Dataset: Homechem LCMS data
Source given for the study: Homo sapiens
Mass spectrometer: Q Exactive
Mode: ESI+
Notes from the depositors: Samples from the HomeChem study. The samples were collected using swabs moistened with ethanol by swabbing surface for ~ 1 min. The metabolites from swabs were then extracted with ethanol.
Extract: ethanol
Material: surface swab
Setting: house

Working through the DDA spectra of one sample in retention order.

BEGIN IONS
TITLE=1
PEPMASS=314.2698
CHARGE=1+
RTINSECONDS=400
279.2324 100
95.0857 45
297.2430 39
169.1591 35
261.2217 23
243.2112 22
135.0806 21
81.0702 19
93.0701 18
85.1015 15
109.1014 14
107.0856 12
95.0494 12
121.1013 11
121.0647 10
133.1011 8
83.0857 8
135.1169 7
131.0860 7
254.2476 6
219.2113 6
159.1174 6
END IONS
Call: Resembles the [M+NH4]+ spectrum of Protolichesterinic acid (C=C1C(=O)OC(CCCCCCCCCCCCC)C1C(=O)O, m/z 342.2639); the precursor differs by -CO. Formula C18H32O3, [M+NH4]+. The link is tentative.
Annotated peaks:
81.0702 C6H9+
83.0857 C6H11+
93.0701 C7H9+
95.0494 C6H7O+
95.0857 C7H11+
107.0856 C8H11+
109.1014 C8H13+
121.0647 C8H9O+
131.0860 C10H11+
133.1011 C10H13+
135.1169 C10H15+
159.1174 C12H15+
243.2112 C18H27+ loss of H9NO3
261.2217 C18H29O+ loss of 2 H2O + NH3
279.2324 C18H31O2+ loss of H2O + NH3
297.2430 C18H33O3+ loss of NH3

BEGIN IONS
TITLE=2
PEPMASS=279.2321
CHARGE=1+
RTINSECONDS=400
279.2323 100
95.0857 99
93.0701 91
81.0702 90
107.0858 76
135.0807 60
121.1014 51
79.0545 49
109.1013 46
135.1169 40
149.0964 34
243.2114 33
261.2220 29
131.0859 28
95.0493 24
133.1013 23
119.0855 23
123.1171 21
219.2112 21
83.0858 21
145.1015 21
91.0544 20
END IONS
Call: Ion formula C18H31O2+; adduct and structure open. Class: Fatty Acyls.
Annotated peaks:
79.0545 C6H7+
81.0702 C6H9+
83.0858 C6H11+
91.0544 C7H7+
93.0701 C7H9+
95.0493 C6H7O+
95.0857 C7H11+
107.0858 C8H11+
109.1013 C8H13+
119.0855 C9H11+
123.1171 C9H15+
131.0859 C10H11+
133.1013 C10H13+
135.1169 C10H15+
145.1015 C11H13+
149.0964 C10H13O+
219.2112 C16H27+ loss of C2H4O2
243.2114 C18H27+ loss of 2 H2O
261.2220 C18H29O+ loss of H2O
279.2323 C18H31O2+ precursor

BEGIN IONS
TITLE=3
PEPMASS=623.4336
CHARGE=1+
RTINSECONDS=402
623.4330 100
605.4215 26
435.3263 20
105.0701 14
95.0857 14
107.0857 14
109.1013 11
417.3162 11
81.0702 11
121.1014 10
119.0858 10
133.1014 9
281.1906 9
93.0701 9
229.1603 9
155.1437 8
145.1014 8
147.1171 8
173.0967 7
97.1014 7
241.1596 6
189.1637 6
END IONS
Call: Ion formula C39H59O6+; adduct and structure open.
Annotated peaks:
81.0702 C6H9+
93.0701 C7H9+
95.0857 C7H11+
97.1014 C7H13+
105.0701 C8H9+
107.0857 C8H11+
109.1013 C8H13+
119.0858 C9H11+
133.1014 C10H13+
145.1014 C11H13+
147.1171 C11H15+
155.1437 C10H19O+
173.0967 C12H13O+
189.1637 C14H21+
241.1596 C17H21O+
281.1906 C20H25O+
417.3162 C30H41O+
435.3263 C30H43O2+
605.4215 C39H57O5+ loss of H2O
623.4330 C39H59O6+ precursor

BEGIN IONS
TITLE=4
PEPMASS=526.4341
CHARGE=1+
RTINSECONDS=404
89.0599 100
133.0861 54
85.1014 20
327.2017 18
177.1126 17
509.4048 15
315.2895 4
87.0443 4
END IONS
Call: Ion C27H60NO8+, likely [M+NH4]+ of C27H56O8; structure open. Class: Organooxygen compounds.
Annotated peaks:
85.1014 C6H13+
87.0443 C4H7O2+
327.2017 C14H31O8+
509.4048 C27H57O8+ loss of NH3
Candidates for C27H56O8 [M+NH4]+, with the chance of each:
0.19 CCCCCCCCCCCCCOCCOCCOCCOCCOCCOCCOCCO
0.10 CCCCCCCCCCCC(C)OCCOCCOCCOCCOCCOCCOCCO (in silico)
0.71 none of these

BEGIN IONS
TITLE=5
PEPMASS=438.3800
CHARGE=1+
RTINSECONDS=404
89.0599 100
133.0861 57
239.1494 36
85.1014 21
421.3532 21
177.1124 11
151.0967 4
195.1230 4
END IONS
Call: Ion C23H52NO6+, likely [M+NH4]+ of C23H48O6; structure open. Class: Organooxygen compounds.
Annotated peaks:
85.1014 C6H13+
151.0967 C6H15O4+
195.1230 C8H19O5+
239.1494 C10H23O6+
421.3532 C23H49O6+ loss of NH3
Candidates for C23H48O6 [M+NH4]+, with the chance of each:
0.30 2-[2-[2-[2-(2-tridecoxyethoxy)ethoxy]ethoxy]ethoxy]ethanol, CCCCCCCCCCCCCOCCOCCOCCOCCOCCO
0.70 none of these

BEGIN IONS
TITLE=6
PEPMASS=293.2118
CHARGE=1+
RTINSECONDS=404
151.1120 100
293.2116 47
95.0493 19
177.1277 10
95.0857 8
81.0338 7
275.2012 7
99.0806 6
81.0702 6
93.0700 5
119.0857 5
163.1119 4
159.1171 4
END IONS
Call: Ion formula C18H29O3+; adduct and structure open.
Annotated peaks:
81.0338 C5H5O+
81.0702 C6H9+
93.0700 C7H9+
95.0493 C6H7O+
95.0857 C7H11+
99.0806 C6H11O+
119.0857 C9H11+
151.1120 C10H15O+
159.1171 C12H15+
163.1119 C11H15O+
177.1277 C12H17O+
275.2012 C18H27O2+ loss of H2O
293.2116 C18H29O3+ precursor

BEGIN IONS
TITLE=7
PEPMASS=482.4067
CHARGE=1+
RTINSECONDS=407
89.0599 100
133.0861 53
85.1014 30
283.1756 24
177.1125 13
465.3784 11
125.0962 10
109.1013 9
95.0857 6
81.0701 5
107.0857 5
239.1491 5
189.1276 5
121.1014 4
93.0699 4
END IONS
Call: Ion C25H56NO7+, likely [M+NH4]+ of C25H52O7; structure open. Class: Organooxygen compounds.
Annotated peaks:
81.0701 C6H9+
85.1014 C6H13+
93.0699 C7H9+
95.0857 C7H11+
107.0857 C8H11+
109.1013 C8H13+
189.1276 C13H17O+
239.1491 C10H23O6+
283.1756 C12H27O7+
465.3784 C25H53O7+ loss of NH3
Candidates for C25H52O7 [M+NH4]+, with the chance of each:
0.30 CCCCCCCCCCCCCOCCOCCOCCOCCOCCOCCO
0.09 CC(C)CCCCCCCCCCOCCOCCOCCOCCOCCOCCO
0.61 none of these

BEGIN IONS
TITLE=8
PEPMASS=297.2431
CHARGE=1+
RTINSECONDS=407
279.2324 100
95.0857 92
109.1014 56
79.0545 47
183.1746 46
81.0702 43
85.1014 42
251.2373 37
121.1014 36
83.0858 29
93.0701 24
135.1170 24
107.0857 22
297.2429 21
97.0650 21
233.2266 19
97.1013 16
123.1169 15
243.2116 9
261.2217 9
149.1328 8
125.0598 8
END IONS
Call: Ion formula C18H33O3+; adduct and structure open.
Annotated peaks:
79.0545 C6H7+
81.0702 C6H9+
83.0858 C6H11+
85.1014 C6H13+
93.0701 C7H9+
95.0857 C7H11+
97.0650 C6H9O+
97.1013 C7H13+
107.0857 C8H11+
109.1014 C8H13+
123.1169 C9H15+
125.0598 C7H9O2+
135.1170 C10H15+
149.1328 C11H17+
183.1746 C12H23O+
233.2266 C17H29+ loss of CH2O2 + H2O
243.2116 C18H27+ loss of 3 H2O
251.2373 C17H31O+ loss of CH2O2
261.2217 C18H29O+ loss of 2 H2O
279.2324 C18H31O2+ loss of H2O
297.2429 C18H33O3+ precursor
